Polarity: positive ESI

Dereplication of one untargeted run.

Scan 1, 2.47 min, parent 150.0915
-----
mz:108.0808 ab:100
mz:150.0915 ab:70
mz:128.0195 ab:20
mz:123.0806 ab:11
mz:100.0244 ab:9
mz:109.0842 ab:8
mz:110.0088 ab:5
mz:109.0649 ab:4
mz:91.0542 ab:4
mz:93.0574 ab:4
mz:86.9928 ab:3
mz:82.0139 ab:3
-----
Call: C9H12NO+; most likely C9H11NO as [M+H]+. No structure assigned. Estimated probability 0.98.
Peaks: 108.0808 = C7H10N+ (C2H2O lost) | 123.0806 = C8H11O+ (HCN lost) | 150.0915 = precursor
Chance of each structure for C9H11NO [M+H]+: 4`-Methylacetanilide, CC(=O)Nc1ccc(C)cc1, p=0.09 | 2`-Methylacetanilide, CC(=O)Nc1ccccc1C, p=0.03 | other, p=0.88

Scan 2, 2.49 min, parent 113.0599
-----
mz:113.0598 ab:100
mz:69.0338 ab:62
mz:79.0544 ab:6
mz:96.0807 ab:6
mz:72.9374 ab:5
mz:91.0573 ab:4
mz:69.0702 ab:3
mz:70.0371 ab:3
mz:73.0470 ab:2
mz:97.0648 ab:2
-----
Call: Ion formula C6H9O2+; adduct and structure open. Estimated probability 1.00.
Peaks: 69.0338 = C4H5O+ (C2H4O lost) | 69.0702 = C5H9+ (CO2 lost) | 113.0598 = precursor
Chance of each structure for C6H10O3 [M+H-H2O]+: (Hydroxyethyl)methacrylate, C=C(C)C(=O)OCCO, p=0.41 | other, p=0.59

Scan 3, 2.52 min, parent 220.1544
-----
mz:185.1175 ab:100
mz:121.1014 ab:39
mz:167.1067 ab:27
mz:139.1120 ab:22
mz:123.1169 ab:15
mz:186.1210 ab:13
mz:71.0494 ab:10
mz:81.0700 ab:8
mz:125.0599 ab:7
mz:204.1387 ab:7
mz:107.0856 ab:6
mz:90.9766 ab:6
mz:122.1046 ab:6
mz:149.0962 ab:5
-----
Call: C10H22NO4+; most likely C10H18O4 as [M+NH4]+. No structure assigned. Estimated probability 0.94.
Peaks: 71.0494 = C4H7O+ | 81.0700 = C6H9+ | 107.0856 = C8H11+ | 121.1014 = C9H13+ (CH9NO4 lost) | 123.1169 = C9H15+ (CH7NO4 lost) | 125.0599 = C7H9O2+ (C3H13NO2 lost) | 139.1120 = C9H15O+ (CH7NO3 lost) | 149.0962 = C10H13O+ (H9NO3 lost) | 167.1067 = C10H15O2+ (2 H2O + NH3 lost) | 185.1175 = C10H17O3+ (H2O + NH3 lost)

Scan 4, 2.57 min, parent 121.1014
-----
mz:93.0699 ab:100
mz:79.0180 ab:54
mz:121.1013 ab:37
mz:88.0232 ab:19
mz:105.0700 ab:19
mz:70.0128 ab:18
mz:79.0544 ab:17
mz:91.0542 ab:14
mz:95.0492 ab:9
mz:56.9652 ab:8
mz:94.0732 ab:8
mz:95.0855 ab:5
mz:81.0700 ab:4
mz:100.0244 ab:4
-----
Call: Ion formula C9H13+; adduct and structure open. Estimated probability 0.93.
Peaks: 79.0544 = C6H7+ (C3H6 lost) | 91.0542 = C7H7+ (C2H6 lost) | 93.0699 = C7H9+ (C2H4 lost) | 95.0855 = C7H11+ (C2H2 lost) | 105.0700 = C8H9+ (CH4 lost) | 121.1013 = precursor

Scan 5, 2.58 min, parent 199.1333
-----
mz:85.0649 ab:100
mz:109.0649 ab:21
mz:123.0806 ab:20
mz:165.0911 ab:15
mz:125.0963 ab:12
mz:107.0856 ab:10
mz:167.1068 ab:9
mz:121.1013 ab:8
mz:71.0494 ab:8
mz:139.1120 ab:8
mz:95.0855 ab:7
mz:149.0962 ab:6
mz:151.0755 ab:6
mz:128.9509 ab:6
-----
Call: C11H19O3+; most likely C11H18O3 as [M+H]+. No structure assigned. Estimated probability 0.92.
Peaks: 71.0494 = C4H7O+ | 85.0649 = C5H9O+ | 95.0855 = C7H11+ | 107.0856 = C8H11+ (C3H8O3 lost) | 109.0649 = C7H9O+ (C4H10O2 lost) | 121.1013 = C9H13+ (C2H6O3 lost) | 123.0806 = C8H11O+ (C3H8O2 lost) | 125.0963 = C8H13O+ (C3H6O2 lost) | 139.1120 = C9H15O+ (C2H4O2 lost) | 149.0962 = C10H13O+ (CH6O2 lost) | 151.0755 = C9H11O2+ (C2H8O lost) | 165.0911 = C10H13O2+ (CH6O lost) | 167.1068 = C10H15O2+ (CH4O lost)

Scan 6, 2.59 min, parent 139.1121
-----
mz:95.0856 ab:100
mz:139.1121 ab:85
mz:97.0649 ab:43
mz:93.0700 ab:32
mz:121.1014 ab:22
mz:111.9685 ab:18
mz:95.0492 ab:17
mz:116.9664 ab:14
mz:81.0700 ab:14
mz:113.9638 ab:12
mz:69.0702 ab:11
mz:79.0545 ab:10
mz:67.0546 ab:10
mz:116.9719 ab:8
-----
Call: Ion formula C9H15O+; adduct and structure open. Estimated probability 1.00.
Peaks: 67.0546 = C5H7+ (C4H8O lost) | 69.0702 = C5H9+ (C4H6O lost) | 79.0545 = C6H7+ (C3H8O lost) | 81.0700 = C6H9+ (C3H6O lost) | 93.0700 = C7H9+ (C2H6O lost) | 95.0492 = C6H7O+ (C3H8 lost) | 95.0856 = C7H11+ (C2H4O lost) | 97.0649 = C6H9O+ (C3H6 lost) | 121.1014 = C9H13+ (H2O lost) | 139.1121 = precursor

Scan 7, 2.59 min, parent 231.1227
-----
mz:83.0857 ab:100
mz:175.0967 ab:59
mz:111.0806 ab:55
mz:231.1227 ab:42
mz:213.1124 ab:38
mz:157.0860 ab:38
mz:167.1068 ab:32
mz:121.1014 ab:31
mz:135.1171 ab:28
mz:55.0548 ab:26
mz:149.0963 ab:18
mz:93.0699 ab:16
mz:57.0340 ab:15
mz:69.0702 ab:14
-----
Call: Ion formula C11H19O5+; adduct and structure open. Estimated probability 1.00.
Peaks: 55.0548 = C4H7+ | 57.0340 = C3H5O+ | 69.0702 = C5H9+ | 83.0857 = C6H11+ | 93.0699 = C7H9+ | 111.0806 = C7H11O+ | 121.1014 = C9H13+ | 135.1171 = C10H15+ (CH4O5 lost) | 149.0963 = C10H13O+ (CH6O4 lost) | 157.0860 = C8H13O3+ (C3H6O2 lost) | 167.1068 = C10H15O2+ (CH2O2 + H2O lost) | 175.0967 = C8H15O4+ (C3H4O lost) | 213.1124 = C11H17O4+ (H2O lost) | 231.1227 = precursor

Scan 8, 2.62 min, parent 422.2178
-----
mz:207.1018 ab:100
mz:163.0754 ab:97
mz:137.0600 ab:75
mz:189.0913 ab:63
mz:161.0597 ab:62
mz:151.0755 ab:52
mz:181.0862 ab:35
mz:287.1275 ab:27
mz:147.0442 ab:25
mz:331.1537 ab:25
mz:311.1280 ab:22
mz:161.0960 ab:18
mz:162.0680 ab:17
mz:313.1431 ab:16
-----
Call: C22H32NO7+; most likely C22H28O7 as [M+NH4]+. No structure assigned. Estimated probability 0.97.
Peaks: 137.0600 = C8H9O2+ | 147.0442 = C9H7O2+ | 151.0755 = C9H11O2+ | 161.0597 = C10H9O2+ | 161.0960 = C11H13O+ | 162.0680 = C10H10O2+• | 163.0754 = C10H11O2+ | 181.0862 = C10H13O3+ | 189.0913 = C12H13O2+ | 207.1018 = C12H15O3+ | 287.1275 = C17H19O4+ | 311.1280 = C19H19O4+ | 313.1431 = C19H21O4+ | 331.1537 = C19H23O5+ (C3H9NO2 lost)

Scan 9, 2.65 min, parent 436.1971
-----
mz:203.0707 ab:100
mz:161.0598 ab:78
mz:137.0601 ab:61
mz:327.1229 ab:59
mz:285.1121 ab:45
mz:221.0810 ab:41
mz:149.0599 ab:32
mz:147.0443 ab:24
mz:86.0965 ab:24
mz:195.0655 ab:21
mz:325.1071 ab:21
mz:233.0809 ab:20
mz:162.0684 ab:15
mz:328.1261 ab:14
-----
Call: Ion formula C22H30NO8+; adduct and structure open. Estimated probability 0.94.
Peaks: 137.0601 = C8H9O2+ | 147.0443 = C9H7O2+ | 149.0599 = C9H9O2+ | 161.0598 = C10H9O2+ | 162.0684 = C10H10O2+• | 195.0655 = C10H11O4+ | 203.0707 = C12H11O3+ | 221.0810 = C12H13O4+ | 233.0809 = C13H13O4+ | 285.1121 = C17H17O4+ | 325.1071 = C19H17O5+ | 327.1229 = C19H19O5+

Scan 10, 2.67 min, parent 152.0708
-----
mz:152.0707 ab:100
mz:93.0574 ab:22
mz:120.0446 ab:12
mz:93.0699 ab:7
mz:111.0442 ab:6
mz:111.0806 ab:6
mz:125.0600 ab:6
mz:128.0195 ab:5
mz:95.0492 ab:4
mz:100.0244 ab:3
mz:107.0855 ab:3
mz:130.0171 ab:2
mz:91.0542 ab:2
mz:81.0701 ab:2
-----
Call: C8H10NO2+; most likely C8H9NO2 as [M+H]+. No structure assigned. Estimated probability 0.96.
Peaks: 81.0701 = C6H9+ (C2HNO2 lost) | 91.0542 = C7H7+ (CH3NO2 lost) | 93.0574 = C6H7N+• | 93.0699 = C7H9+ (CHNO2 lost) | 95.0492 = C6H7O+ (C2H3NO lost) | 111.0442 = C6H7O2+ (C2H3N lost) | 120.0446 = C7H6NO+ (CH4O lost) | 125.0600 = C7H9O2+ (HCN lost) | 152.0707 = precursor
Chance of each structure for C8H9NO2 [M+H]+: Methyl 3-aminobenzoate, COC(=O)c1cccc(N)c1, p=0.16 | Methyl 4-aminobenzoate, COC(=O)c1ccc(N)cc1, p=0.06 | other, p=0.78

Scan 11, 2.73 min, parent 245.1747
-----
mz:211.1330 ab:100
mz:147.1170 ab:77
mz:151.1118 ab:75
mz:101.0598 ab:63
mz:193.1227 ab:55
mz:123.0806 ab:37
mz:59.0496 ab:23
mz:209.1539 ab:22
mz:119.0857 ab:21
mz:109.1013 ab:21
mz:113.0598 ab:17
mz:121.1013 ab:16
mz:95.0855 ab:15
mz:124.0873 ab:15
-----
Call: C13H25O4+; most likely C13H24O4 as [M+H]+. No structure assigned. Estimated probability 0.92.
Peaks: 59.0496 = C3H7O+ | 95.0855 = C7H11+ | 101.0598 = C5H9O2+ | 109.1013 = C8H13+ | 113.0598 = C6H9O2+ | 119.0857 = C9H11+ | 121.1013 = C9H13+ | 123.0806 = C8H11O+ | 147.1170 = C11H15+ (C2H10O4 lost) | 151.1118 = C10H15O+ (C3H10O3 lost) | 193.1227 = C12H17O2+ (CH8O2 lost) | 209.1539 = C13H21O2+ (2 H2O lost) | 211.1330 = C12H19O3+ (CH6O lost)

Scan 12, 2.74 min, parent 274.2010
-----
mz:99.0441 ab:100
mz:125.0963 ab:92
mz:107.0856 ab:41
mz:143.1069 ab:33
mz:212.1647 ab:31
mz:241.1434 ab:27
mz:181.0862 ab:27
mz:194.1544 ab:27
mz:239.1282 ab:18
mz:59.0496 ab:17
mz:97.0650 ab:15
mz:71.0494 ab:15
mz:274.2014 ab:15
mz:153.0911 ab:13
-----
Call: Ion formula probably C14H28NO4+. Estimated probability 0.89.
Peaks: 59.0496 = C3H7O+ | 71.0494 = C4H7O+ | 97.0650 = C6H9O+ | 99.0441 = C5H7O2+ | 107.0856 = C8H11+ | 125.0963 = C8H13O+ | 143.1069 = C8H15O2+ | 194.1544 = C12H20NO+ (C2H8O3 lost) | 212.1647 = C12H22NO2+ (C2H6O2 lost) | 274.2014 = precursor

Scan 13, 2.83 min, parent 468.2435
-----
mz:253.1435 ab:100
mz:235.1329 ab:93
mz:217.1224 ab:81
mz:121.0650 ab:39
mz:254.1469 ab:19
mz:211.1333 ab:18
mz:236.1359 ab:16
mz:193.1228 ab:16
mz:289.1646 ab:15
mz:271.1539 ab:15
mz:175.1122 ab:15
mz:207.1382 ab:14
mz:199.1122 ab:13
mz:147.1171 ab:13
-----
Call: C20H38NO11+; most likely C20H34O11 as [M+NH4]+. No structure assigned. Estimated probability 0.97.
Peaks: 121.0650 = C8H9O+ | 147.1171 = C11H15+ | 175.1122 = C12H15O+ | 193.1228 = C12H17O2+ | 199.1122 = C14H15O+ | 207.1382 = C13H19O2+ | 211.1333 = C12H19O3+ | 217.1224 = C14H17O2+ | 235.1329 = C14H19O3+ | 253.1435 = C14H21O4+ | 271.1539 = C14H23O5+ | 289.1646 = C14H25O6+

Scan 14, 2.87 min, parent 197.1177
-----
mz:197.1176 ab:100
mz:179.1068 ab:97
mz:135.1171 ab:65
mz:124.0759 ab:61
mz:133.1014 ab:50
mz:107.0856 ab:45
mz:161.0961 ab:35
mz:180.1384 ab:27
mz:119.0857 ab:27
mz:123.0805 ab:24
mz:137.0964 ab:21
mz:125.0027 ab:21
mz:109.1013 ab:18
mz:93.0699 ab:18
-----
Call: Ion formula C11H17O3+; adduct and structure open. Estimated probability 1.00.
Peaks: 93.0699 = C7H9+ | 107.0856 = C8H11+ (C3H6O3 lost) | 109.1013 = C8H13+ (C3H4O3 lost) | 119.0857 = C9H11+ (C2H6O3 lost) | 123.0805 = C8H11O+ (C3H6O2 lost) | 133.1014 = C10H13+ (CH2O2 + H2O lost) | 135.1171 = C10H15+ (CH2O3 lost) | 137.0964 = C9H13O+ (C2H4O2 lost) | 161.0961 = C11H13O+ (2 H2O lost) | 179.1068 = C11H15O2+ (H2O lost) | 197.1176 = precursor

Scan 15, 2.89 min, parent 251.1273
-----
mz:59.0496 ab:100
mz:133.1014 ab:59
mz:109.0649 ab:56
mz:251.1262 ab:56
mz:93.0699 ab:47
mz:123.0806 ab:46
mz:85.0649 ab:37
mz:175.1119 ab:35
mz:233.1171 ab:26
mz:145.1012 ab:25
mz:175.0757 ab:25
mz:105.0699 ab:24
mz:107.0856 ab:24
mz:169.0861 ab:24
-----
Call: No confident match or formula.

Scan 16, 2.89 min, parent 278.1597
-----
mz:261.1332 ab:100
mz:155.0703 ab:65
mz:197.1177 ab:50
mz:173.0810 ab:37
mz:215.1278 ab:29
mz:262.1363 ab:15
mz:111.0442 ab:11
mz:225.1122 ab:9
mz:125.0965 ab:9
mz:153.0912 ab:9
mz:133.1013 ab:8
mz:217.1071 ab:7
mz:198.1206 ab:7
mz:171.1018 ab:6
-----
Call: C12H24NO6+; most likely C12H20O6 as [M+NH4]+. No structure assigned. Estimated probability 0.99.
Peaks: 111.0442 = C6H7O2+ | 125.0965 = C8H13O+ | 133.1013 = C10H13+ | 153.0912 = C9H13O2+ | 171.1018 = C9H15O3+ | 173.0810 = C8H13O4+ | 197.1177 = C11H17O3+ (CH7NO3 lost) | 215.1278 = C11H19O4+ (CH5NO2 lost) | 217.1071 = C10H17O5+ (C2H7NO lost) | 225.1122 = C12H17O4+ (2 H2O + NH3 lost) | 261.1332 = C12H21O6+ (NH3 lost)

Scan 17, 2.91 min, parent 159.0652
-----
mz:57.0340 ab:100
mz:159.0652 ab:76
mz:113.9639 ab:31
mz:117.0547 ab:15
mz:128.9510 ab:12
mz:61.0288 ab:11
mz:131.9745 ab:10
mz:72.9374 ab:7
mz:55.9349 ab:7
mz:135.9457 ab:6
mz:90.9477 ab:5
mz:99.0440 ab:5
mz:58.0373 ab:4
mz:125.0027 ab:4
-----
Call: Ion formula C7H11O4+; adduct and structure open. Estimated probability 0.93.
Peaks: 57.0340 = C3H5O+ | 61.0288 = C2H5O2+ (C5H6O2 lost) | 99.0440 = C5H7O2+ (C2H4O2 lost) | 117.0547 = C5H9O3+ (C2H2O lost) | 159.0652 = precursor
Chance of each structure: [(E)-3-acetyloxyprop-2-enyl] acetate, CC(=O)OC=CCOC(C)=O as [M+H]+, p=0.04 | 2-acetyloxyprop-1-enyl acetate, CC(=O)OC=C(C)OC(C)=O as [M+H]+, p=0.04 | Glyceryl diacetate, CC(=O)OCC(CO)OC(C)=O as [M+H-H2O]+, p=0.04 | other, p=0.88

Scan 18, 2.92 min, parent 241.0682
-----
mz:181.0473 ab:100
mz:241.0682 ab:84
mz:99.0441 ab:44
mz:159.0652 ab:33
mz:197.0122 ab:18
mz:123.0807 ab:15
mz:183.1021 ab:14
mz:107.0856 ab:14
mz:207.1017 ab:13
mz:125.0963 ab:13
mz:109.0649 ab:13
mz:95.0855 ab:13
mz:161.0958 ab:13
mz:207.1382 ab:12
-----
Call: Ion formula C9H14NaO6+; adduct and structure open. Estimated probability 0.91.
Peaks: 95.0855 = C7H11+ | 99.0441 = C5H7O2+ | 109.0649 = C7H9O+ | 123.0807 = C8H11O+ | 159.0652 = C7H11O4+ (C2H3NaO2 lost) | 181.0473 = C7H10NaO4+ (C2H4O2 lost) | 241.0682 = precursor
Chance of each structure for C9H14O6 [M+Na]+: triacetin, CC(=O)OCC(COC(C)=O)OC(C)=O, p=0.25 | 3-acetyloxy-2-(acetyloxymethyl)-2-methylpropanoic acid, CC(=O)OCC(C)(COC(C)=O)C(=O)O, p=0.04 | other, p=0.71

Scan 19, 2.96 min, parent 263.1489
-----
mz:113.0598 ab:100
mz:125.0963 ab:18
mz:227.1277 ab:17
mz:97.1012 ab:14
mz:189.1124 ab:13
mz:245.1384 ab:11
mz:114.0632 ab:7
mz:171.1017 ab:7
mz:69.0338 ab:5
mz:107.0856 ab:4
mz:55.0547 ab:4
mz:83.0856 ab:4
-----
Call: C12H23O6+; most likely C12H22O6 as [M+H]+. No structure assigned. Estimated probability 0.99.
Peaks: 69.0338 = C4H5O+ | 97.1012 = C7H13+ | 113.0598 = C6H9O2+ | 125.0963 = C8H13O+ | 171.1017 = C9H15O3+ (C3H8O3 lost) | 189.1124 = C9H17O4+ (C3H6O2 lost) | 227.1277 = C12H19O4+ (2 H2O lost) | 245.1384 = C12H21O5+ (H2O lost)

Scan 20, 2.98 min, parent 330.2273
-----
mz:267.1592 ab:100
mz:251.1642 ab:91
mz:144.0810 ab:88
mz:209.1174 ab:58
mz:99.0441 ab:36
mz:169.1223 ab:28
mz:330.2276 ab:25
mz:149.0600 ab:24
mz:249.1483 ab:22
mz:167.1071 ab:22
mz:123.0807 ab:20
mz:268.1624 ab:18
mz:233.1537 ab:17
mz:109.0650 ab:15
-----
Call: Ion formula C17H32NO5+; adduct and structure open. Estimated probability 0.95.
Peaks: 99.0441 = C5H7O2+ | 109.0650 = C7H9O+ | 123.0807 = C8H11O+ | 149.0600 = C9H9O2+ | 167.1071 = C10H15O2+ | 169.1223 = C10H17O2+ | 233.1537 = C15H21O2+ (C2H11NO3 lost) | 249.1483 = C15H21O3+ (C2H11NO2 lost) | 251.1642 = C15H23O3+ (C2H9NO2 lost) | 267.1592 = C15H23O4+ (C2H9NO lost) | 330.2276 = precursor

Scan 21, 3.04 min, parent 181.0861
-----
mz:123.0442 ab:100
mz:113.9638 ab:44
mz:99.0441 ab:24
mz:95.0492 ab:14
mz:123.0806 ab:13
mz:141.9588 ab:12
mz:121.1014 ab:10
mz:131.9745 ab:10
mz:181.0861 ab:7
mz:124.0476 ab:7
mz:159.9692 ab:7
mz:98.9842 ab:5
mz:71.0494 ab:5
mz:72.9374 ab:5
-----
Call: Ion formula C10H13O3+; adduct and structure open. Estimated probability 0.99.
Peaks: 71.0494 = C4H7O+ | 95.0492 = C6H7O+ (C4H6O2 lost) | 99.0441 = C5H7O2+ (C5H6O lost) | 123.0442 = C7H7O2+ (C3H6O lost) | 123.0806 = C8H11O+ (C2H2O2 lost) | 181.0861 = precursor

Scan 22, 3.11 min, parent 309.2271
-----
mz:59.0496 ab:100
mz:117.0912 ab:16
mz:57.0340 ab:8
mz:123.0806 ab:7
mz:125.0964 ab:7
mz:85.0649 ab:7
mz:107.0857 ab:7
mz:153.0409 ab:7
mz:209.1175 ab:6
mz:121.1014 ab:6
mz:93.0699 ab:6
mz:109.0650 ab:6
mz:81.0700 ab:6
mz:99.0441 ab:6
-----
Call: C15H33O6+; most likely C15H32O6 as [M+H]+. No structure assigned. Likely class: Organooxygen compounds. Estimated probability 0.99.
Peaks: 57.0340 = C3H5O+ | 59.0496 = C3H7O+ | 81.0700 = C6H9+ | 85.0649 = C5H9O+ | 93.0699 = C7H9+ | 99.0441 = C5H7O2+ | 107.0857 = C8H11+ | 109.0650 = C7H9O+ | 117.0912 = C6H13O2+ | 121.1014 = C9H13+ | 123.0806 = C8H11O+ | 125.0964 = C8H13O+

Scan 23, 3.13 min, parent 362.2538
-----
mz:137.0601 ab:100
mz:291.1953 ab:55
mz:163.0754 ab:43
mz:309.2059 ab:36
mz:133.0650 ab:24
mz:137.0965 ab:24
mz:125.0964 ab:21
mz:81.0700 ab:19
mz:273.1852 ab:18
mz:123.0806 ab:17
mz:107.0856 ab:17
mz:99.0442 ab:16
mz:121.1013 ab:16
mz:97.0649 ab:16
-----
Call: C18H36NO6+; most likely C18H32O6 as [M+NH4]+. No structure assigned. Estimated probability 0.95.
Peaks: 81.0700 = C6H9+ | 97.0649 = C6H9O+ | 99.0442 = C5H7O2+ | 107.0856 = C8H11+ | 121.1013 = C9H13+ | 123.0806 = C8H11O+ | 125.0964 = C8H13O+ | 133.0650 = C9H9O+ | 137.0601 = C8H9O2+ | 137.0965 = C9H13O+ | 163.0754 = C10H11O2+ | 273.1852 = C18H25O2+ (H11NO4 lost) | 291.1953 = C18H27O3+ (H9NO3 lost) | 309.2059 = C18H29O4+ (2 H2O + NH3 lost)
Chance of each structure for C18H32O6 [M+NH4]+: delta14-9-PhytoF, CCC(O)C=CC(O)C1CC(O)C(CCCCCCCC(=O)O)O1, p=0.10 | delta14-10-PhytoF, CCC(O)C=CC1OC(C(O)CCCCCCCC(=O)O)CC1O, p=0.09 | other, p=0.81

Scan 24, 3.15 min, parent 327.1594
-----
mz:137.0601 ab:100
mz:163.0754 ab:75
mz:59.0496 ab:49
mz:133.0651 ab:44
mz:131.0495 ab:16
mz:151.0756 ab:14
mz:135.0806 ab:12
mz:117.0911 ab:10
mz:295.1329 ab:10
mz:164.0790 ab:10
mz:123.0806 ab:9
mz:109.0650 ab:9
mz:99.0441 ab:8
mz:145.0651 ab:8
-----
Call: Ion formula C20H23O4+; adduct and structure open. Estimated probability 1.00.
Peaks: 59.0496 = C3H7O+ | 99.0441 = C5H7O2+ | 109.0650 = C7H9O+ | 117.0911 = C6H13O2+ | 123.0806 = C8H11O+ | 131.0495 = C9H7O+ | 133.0651 = C9H9O+ | 135.0806 = C9H11O+ | 137.0601 = C8H9O2+ | 145.0651 = C10H9O+ | 151.0756 = C9H11O2+ | 163.0754 = C10H11O2+ | 295.1329 = C19H19O3+ (CH4O lost)

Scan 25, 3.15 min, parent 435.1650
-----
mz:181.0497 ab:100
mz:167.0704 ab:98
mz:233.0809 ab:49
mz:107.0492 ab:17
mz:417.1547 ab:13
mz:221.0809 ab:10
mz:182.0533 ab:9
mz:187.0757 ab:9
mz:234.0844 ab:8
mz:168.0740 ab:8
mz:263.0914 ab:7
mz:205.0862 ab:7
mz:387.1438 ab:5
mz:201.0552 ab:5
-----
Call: C22H27O9+; most likely C22H26O9 as [M+H]+. No structure assigned. Likely class: Furanoid lignans. Estimated probability 0.98.
Peaks: 107.0492 = C7H7O+ | 167.0704 = C9H11O3+ | 181.0497 = C9H9O4+ | 187.0757 = C12H11O2+ | 201.0552 = C12H9O3+ | 205.0862 = C12H13O3+ | 221.0809 = C12H13O4+ | 233.0809 = C13H13O4+ | 263.0914 = C14H15O5+ | 387.1438 = C21H23O7+ (CH4O2 lost) | 417.1547 = C22H25O8+ (H2O lost)
Chance of each structure for C22H26O9 [M+H]+: Ciwujiatone, COc1cc(C(=O)C2COC(c3cc(OC)c(O)c(OC)c3)C2CO)cc(OC)c1O, p=0.45 | COc1cc(C2OCC3C2COC3(O)c2cc(OC)c(O)c(OC)c2)cc(OC)c1O (in silico), p=0.03 | other, p=0.52

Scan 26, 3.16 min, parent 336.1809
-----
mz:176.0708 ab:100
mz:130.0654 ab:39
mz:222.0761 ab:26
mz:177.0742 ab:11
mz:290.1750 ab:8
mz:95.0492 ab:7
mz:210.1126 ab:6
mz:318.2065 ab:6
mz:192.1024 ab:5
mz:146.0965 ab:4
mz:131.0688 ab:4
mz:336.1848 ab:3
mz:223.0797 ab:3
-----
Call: C18H26NO5+; most likely C18H25NO5 as [M+H]+. No structure assigned. Likely class: Carboxylic acids and derivatives. Estimated probability 0.98.
Peaks: 95.0492 = C6H7O+ | 130.0654 = C9H8N+ | 176.0708 = C10H10NO2+ | 192.1024 = C11H14NO2+ | 210.1126 = C11H16NO3+ | 222.0761 = C11H12NO4+ | 290.1750 = C17H24NO3+ (CH2O2 lost) | 336.1848 = precursor
Chance of each structure for C18H25NO5 [M+H]+: CCCCCC(=O)CC(NC(Cc1ccccc1)C(=O)O)C(=O)O (in silico), p=0.17 | other, p=0.83

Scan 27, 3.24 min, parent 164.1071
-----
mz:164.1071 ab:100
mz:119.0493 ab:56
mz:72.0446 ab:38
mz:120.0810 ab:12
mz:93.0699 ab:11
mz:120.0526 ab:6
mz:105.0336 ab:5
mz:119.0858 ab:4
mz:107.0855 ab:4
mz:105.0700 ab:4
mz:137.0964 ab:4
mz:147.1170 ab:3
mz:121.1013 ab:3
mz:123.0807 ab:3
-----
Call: C10H14NO+; most likely C10H13NO as [M+H]+. No structure assigned. Estimated probability 0.99.
Peaks: 72.0446 = C3H6NO+ (C7H8 lost) | 93.0699 = C7H9+ (C3H5NO lost) | 105.0336 = C7H5O+ (C3H9N lost) | 105.0700 = C8H9+ (C2H5NO lost) | 107.0855 = C8H11+ (C2H3NO lost) | 119.0493 = C8H7O+ (C2H7N lost) | 119.0858 = C9H11+ (CH3NO lost) | 120.0810 = C8H10N+ (C2H4O lost) | 121.1013 = C9H13+ (HNCO lost) | 123.0807 = C8H11O+ (C2H3N lost) | 137.0964 = C9H13O+ (HCN lost) | 164.1071 = precursor

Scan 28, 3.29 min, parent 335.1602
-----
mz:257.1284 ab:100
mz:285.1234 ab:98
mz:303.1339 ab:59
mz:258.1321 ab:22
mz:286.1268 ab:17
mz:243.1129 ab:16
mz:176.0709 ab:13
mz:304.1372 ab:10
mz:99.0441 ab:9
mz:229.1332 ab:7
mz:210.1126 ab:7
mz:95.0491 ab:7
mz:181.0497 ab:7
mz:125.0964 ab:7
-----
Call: C17H23N2O5+; most likely C17H22N2O5 as [M+H]+. No structure assigned. Estimated probability 0.96.
Peaks: 95.0491 = C6H7O+ | 99.0441 = C5H7O2+ | 125.0964 = C8H13O+ | 176.0709 = C10H10NO2+ | 181.0497 = C9H9O4+ | 210.1126 = C11H16NO3+ | 229.1332 = C14H17N2O+ | 243.1129 = C14H15N2O2+ (C3H8O3 lost) | 257.1284 = C15H17N2O2+ (C2H6O3 lost) | 285.1234 = C16H17N2O3+ (CH6O2 lost) | 303.1339 = C16H19N2O4+ (CH4O lost)

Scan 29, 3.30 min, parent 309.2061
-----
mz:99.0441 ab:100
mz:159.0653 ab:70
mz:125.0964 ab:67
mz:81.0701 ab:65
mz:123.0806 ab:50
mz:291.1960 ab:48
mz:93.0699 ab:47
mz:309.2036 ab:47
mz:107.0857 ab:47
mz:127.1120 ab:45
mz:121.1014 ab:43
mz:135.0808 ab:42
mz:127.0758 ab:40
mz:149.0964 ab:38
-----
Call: Ion formula C18H29O4+; adduct and structure open. Estimated probability 1.00.
Peaks: 81.0701 = C6H9+ | 93.0699 = C7H9+ | 99.0441 = C5H7O2+ | 107.0857 = C8H11+ | 121.1014 = C9H13+ | 123.0806 = C8H11O+ | 125.0964 = C8H13O+ | 127.0758 = C7H11O2+ | 127.1120 = C8H15O+ | 135.0808 = C9H11O+ | 149.0964 = C10H13O+ | 159.0653 = C7H11O4+ | 291.1960 = C18H27O3+ (H2O lost) | 309.2036 = precursor

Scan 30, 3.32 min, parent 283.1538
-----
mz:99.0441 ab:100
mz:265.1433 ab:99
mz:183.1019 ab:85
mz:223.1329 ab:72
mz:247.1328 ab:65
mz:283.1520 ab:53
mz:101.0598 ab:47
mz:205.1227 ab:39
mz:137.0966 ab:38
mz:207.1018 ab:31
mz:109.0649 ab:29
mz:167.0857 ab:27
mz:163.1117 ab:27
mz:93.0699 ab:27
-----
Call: Unknown.

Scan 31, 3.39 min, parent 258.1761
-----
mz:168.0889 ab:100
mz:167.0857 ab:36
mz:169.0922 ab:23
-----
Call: Unassigned.

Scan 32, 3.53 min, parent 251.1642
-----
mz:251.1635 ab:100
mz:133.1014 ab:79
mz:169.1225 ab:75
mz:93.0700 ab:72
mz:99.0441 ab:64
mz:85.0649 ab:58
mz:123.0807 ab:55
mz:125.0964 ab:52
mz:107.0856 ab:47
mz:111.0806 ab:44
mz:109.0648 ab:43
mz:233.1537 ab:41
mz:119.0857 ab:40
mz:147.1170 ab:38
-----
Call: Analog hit: 1-methyl-4-(6-methylhept-5-en-2-yl)-2,3-dioxabicyclo[2.2.2]oct-5-ene | CC(C)=CCCC(C)C12C=CC(C)(CC1)OO2 | [M+H]+ | delta +13.9793 | +O -H2. 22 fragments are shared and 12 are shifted. Formula C15H22O3, [M+H]+. Treat the relationship as a lead only.
Peaks: 85.0649 = C5H9O+ | 93.0700 = C7H9+ | 99.0441 = C5H7O2+ | 107.0856 = C8H11+ | 109.0648 = C7H9O+ | 111.0806 = C7H11O+ | 119.0857 = C9H11+ | 123.0807 = C8H11O+ | 125.0964 = C8H13O+ | 133.1014 = C10H13+ | 147.1170 = C11H15+ | 233.1537 = C15H21O2+ (H2O lost) | 251.1635 = precursor

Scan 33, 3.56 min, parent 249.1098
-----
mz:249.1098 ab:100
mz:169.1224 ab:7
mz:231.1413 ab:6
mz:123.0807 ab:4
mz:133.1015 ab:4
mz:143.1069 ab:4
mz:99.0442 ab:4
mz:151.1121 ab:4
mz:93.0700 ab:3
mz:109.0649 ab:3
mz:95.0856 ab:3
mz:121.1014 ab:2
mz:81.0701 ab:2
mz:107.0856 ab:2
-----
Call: C12H18NaO4+; most likely C12H18O4 as [M+Na]+. No structure assigned. Estimated probability 0.90.
Peaks: 81.0701 = C6H9+ | 93.0700 = C7H9+ | 95.0856 = C7H11+ | 99.0442 = C5H7O2+ | 107.0856 = C8H11+ | 109.0649 = C7H9O+ | 121.1014 = C9H13+ | 123.0807 = C8H11O+ | 133.1015 = C10H13+ | 143.1069 = C8H15O2+ | 151.1121 = C10H15O+ (C2H3NaO3 lost) | 169.1224 = C10H17O2+ (C2HNaO2 lost) | 249.1098 = precursor
